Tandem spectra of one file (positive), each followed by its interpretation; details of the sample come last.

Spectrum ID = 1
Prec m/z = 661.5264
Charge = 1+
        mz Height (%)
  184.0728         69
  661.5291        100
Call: Lipid: SM 31:1;O2 (C36H73N2O6P, [M+H]+). RT = 4.8 min.
Assigned peaks: 184.0728: C5H15NO4P+; 661.5291: C36H74N2O6P+ (precursor)

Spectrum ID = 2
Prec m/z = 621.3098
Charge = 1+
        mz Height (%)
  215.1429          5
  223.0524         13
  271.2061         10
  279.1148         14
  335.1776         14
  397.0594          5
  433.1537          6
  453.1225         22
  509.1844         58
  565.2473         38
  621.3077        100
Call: C33H51O7P2+; most likely C33H50O7P2 as [M+H]+. No structure assigned. Likely class: Benzene and substituted derivatives. (p = 0.95). RT = 4.8 min.
Structure candidates for C33H50O7P2 [M+H]+, most likely first: CC(C)(C)c1ccc(OP2OCC3(CO2)COP(=O)(Oc2ccc(C(C)(C)C)cc2C(C)(C)C)OC3)c(C(C)(C)C)c1 0.30; CC(C)(C)c1ccc(OP2(=O)OCC3(CO2)COP(=O)(c2ccc(C(C)(C)C)cc2C(C)(C)C)OC3)c(C(C)(C)C)c1 (in silico) 0.04; none of these 0.66
Assigned peaks: 215.1429: C15H19O+; 223.0524: C11H12O3P+; 271.2061: C19H27O+; 397.0594: C17H19O7P2+; 433.1537: C19H31O7P2+; 453.1225: C21H27O7P2+; 509.1844: C25H35O7P2+; 565.2473: C29H43O7P2+ (loss of C4H8); 621.3077: C33H51O7P2+ (precursor)

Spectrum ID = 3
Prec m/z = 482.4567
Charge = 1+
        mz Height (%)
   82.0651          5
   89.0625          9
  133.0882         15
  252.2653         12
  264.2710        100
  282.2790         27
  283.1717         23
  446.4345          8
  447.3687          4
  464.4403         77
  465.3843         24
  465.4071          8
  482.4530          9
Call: Fragments are those of a ceramide. Mass fits Cer 18:1;O2/12:0, C30H59NO3, as [M+H]+. Double-bond positions are not determined. RT = 5.6 min.
Assigned peaks: 82.0651: C5H8N+; 264.2710: C18H34N+; 282.2790: C18H36NO+; 446.4345: C30H56NO+ (loss of 2 H2O); 482.4530: C30H60NO3+ (precursor)

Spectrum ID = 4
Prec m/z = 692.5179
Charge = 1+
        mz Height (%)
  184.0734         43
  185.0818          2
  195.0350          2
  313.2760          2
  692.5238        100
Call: phosphatidylcholine; PC 29:0; C37H74NO8P; [M+H]+. RT = 5.7 min.
Assigned peaks: 184.0734: C5H15NO4P+; 185.0818: C9H13O4+; 313.2760: C19H37O3+; 692.5238: C37H75NO8P+ (precursor)

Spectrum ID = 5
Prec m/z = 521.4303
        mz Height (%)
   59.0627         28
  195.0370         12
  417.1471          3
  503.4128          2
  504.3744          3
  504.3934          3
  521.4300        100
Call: No confident match or formula. RT = 5.1 min

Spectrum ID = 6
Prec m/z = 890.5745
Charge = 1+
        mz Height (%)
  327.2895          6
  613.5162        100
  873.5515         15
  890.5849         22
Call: Fragments are those of a phosphatidylinositol. Mass fits PI 37:4, C46H81O13P, as [M+NH4]+. RT = 5.7 min.
Assigned peaks: 327.2895: C20H39O3+; 873.5515: C46H82O13P+ (loss of NH3); 890.5849: C46H85NO13P+ (precursor)

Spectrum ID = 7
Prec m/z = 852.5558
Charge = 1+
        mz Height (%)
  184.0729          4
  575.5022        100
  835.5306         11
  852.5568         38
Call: C43H83NO13P+; most likely C43H79O13P as [M+NH4]+. No structure assigned. Likely class: Glycerophospholipids. (p = 0.97). RT = 5.3 min.
Assigned peaks: 184.0729: C5H15NO4P+; 575.5022: C37H67O4+; 835.5306: C43H80O13P+ (loss of NH3); 852.5568: C43H83NO13P+ (precursor)

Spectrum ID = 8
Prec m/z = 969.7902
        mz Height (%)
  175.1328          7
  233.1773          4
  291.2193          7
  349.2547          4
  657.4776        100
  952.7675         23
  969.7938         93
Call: No confident match or formula. RT = 5.4 min

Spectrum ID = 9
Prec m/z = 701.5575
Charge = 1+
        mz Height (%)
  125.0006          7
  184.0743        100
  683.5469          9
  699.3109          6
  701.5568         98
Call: SM 34:2;O2, C39H77N2O6P, [M+H]+; sphingomyelin by its class-specific fragments. RT = 5.3 min.
Assigned peaks: 125.0006: C2H6O4P+; 184.0743: C5H15NO4P+; 683.5469: C39H76N2O5P+ (loss of H2O); 701.5568: C39H78N2O6P+ (precursor)

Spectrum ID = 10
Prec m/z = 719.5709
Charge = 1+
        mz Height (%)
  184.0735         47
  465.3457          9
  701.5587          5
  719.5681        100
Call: C39H80N2O7P+; most likely C39H79N2O7P as [M+H]+. No structure assigned. (p = 0.92). RT = 4.9 min.
Assigned peaks: 184.0735: C5H15NO4P+; 465.3457: C23H50N2O5P+; 701.5587: C39H78N2O6P+ (loss of H2O); 719.5681: C39H80N2O7P+ (precursor)

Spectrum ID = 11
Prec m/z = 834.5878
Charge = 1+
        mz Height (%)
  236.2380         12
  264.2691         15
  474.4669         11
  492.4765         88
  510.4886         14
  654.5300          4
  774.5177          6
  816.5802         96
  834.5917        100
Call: Level 3: C44H83NO13 | [M+H]+ | Hex2Cer 32:1;O2 or isomer. Compound class: dihexosylceramide. RT = 5.3 min.
Assigned peaks: 236.2380: C16H30N+; 264.2691: C18H34N+; 474.4669: C32H60NO+; 816.5802: C44H82NO12+ (loss of H2O); 834.5917: C44H84NO13+ (precursor)

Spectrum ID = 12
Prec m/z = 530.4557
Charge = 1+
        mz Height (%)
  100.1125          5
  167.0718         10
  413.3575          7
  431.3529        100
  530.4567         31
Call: Composition C34H60NO3+; not identified further. (p = 0.97). RT = 5.5 min.
Assigned peaks: 100.1125: C6H14N+; 167.0718: C9H11O3+; 431.3529: C28H47O3+ (loss of C6H13N); 530.4567: C34H60NO3+ (precursor)

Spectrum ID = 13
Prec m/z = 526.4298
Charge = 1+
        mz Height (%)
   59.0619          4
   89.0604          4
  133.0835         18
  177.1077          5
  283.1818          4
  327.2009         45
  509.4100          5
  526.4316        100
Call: C27H60NO8+; most likely C27H56O8 as [M+NH4]+. No structure assigned. Likely class: Organooxygen compounds. (p = 0.91). RT = 5.7 min.
Assigned peaks: 327.2009: C14H31O8+; 509.4100: C27H57O8+ (loss of NH3); 526.4316: C27H60NO8+ (precursor)

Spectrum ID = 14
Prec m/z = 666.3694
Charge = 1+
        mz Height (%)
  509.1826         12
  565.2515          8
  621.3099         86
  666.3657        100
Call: Best formula C37H44FN9O2 as [M+H]+; not identified further. RT = 4.8 min.
Assigned peaks: 509.1826: C27H22FN8O2+; 565.2515: C31H30FN8O2+; 621.3099: C35H38FN8O2+ (loss of C2H7N); 666.3657: C37H45FN9O2+ (precursor)

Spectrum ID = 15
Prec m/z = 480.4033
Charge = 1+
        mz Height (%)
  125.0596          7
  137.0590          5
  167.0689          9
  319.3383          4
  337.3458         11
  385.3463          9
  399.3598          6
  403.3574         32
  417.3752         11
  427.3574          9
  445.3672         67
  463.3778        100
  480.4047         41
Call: Composition C29H54NO4+; not identified further. (p = 1.00). RT = 5.0 min.
Assigned peaks: 125.0596: C7H9O2+; 319.3383: C23H43+; 337.3458: C23H45O+; 385.3463: C27H45O+ (loss of C2H9NO3); 403.3574: C27H47O2+ (loss of C2H7NO2); 417.3752: C28H49O2+ (loss of CH5NO2); 427.3574: C29H47O2+ (loss of 2 H2O + NH3); 445.3672: C29H49O3+ (loss of H2O + NH3); 463.3778: C29H51O4+ (loss of NH3); 480.4047: C29H54NO4+ (precursor)

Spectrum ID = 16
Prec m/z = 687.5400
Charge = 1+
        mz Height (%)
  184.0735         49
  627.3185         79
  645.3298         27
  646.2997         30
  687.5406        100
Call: Level 3: SM 33:2;O2 | C38H75N2O6P | [M+H]+. RT = 4.9 min.
Assigned peaks: 184.0735: C5H15NO4P+; 687.5406: C38H76N2O6P+ (precursor)

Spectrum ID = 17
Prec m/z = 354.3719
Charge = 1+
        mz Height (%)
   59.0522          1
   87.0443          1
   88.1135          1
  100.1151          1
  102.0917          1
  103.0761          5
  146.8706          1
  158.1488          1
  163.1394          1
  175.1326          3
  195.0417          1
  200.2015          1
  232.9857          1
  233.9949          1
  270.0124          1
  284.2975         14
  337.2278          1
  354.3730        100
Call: C23H48NO+; most likely C23H47NO as [M+H]+. No structure assigned. (p = 0.91). RT = 5.2 min.
Structure candidates for C23H47NO [M+H]+, most likely first: CCCCCCCCCCCCCCCCCC(=O)NCC(C)CC (in silico) 0.06; N-(3-methylbutyl)octadecanamide, CCCCCCCCCCCCCCCCCC(=O)NCCC(C)C 0.05; none of these 0.89
Assigned peaks: 102.0917: C5H12NO+; 200.2015: C12H26NO+; 284.2975: C18H38NO+ (loss of C5H10); 354.3730: C23H48NO+ (precursor)

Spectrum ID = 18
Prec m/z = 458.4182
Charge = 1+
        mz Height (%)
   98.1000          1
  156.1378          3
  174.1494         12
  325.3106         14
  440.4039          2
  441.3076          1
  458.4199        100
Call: C27H56NO4+; most likely C27H55NO4 as [M+H]+. No structure assigned. Likely class: Fatty Acyls. (p = 0.94). RT = 5.1 min.
Structure candidates for C27H55NO4 [M+H]+, most likely first: CCCCCCCCCCCCCCCCCC(=O)OC(C)CN(CC(C)O)CC(C)O (in silico) 0.10; none of these 0.90
Assigned peaks: 156.1378: C9H18NO+; 174.1494: C9H20NO2+; 325.3106: C21H41O2+; 458.4199: C27H56NO4+ (precursor)

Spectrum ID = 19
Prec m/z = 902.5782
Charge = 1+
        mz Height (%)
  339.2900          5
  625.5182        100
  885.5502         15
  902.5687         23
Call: C47H85NO13P+; most likely C47H81O13P as [M+NH4]+. No structure assigned. Likely class: Glycerophospholipids. (p = 1.00). RT = 5.5 min.
Assigned peaks: 339.2900: C21H39O3+; 885.5502: C47H82O13P+ (loss of NH3); 902.5687: C47H85NO13P+ (precursor)

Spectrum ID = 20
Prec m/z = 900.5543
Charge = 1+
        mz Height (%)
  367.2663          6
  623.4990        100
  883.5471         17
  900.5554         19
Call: C47H83NO13P+; most likely C47H79O13P as [M+NH4]+. No structure assigned. Likely class: Glycerophospholipids. (p = 0.98). RT = 5.2 min.
Assigned peaks: 367.2663: C25H35O2+; 900.5554: C47H83NO13P+ (precursor)

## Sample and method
Organism: Homo sapiens
Clinical group: treatment-resistant depression
Treatment: electroconvulsive therapy
Material: blood plasma
Time: baseline before first ECT
Method: QTOF positive mode
Title: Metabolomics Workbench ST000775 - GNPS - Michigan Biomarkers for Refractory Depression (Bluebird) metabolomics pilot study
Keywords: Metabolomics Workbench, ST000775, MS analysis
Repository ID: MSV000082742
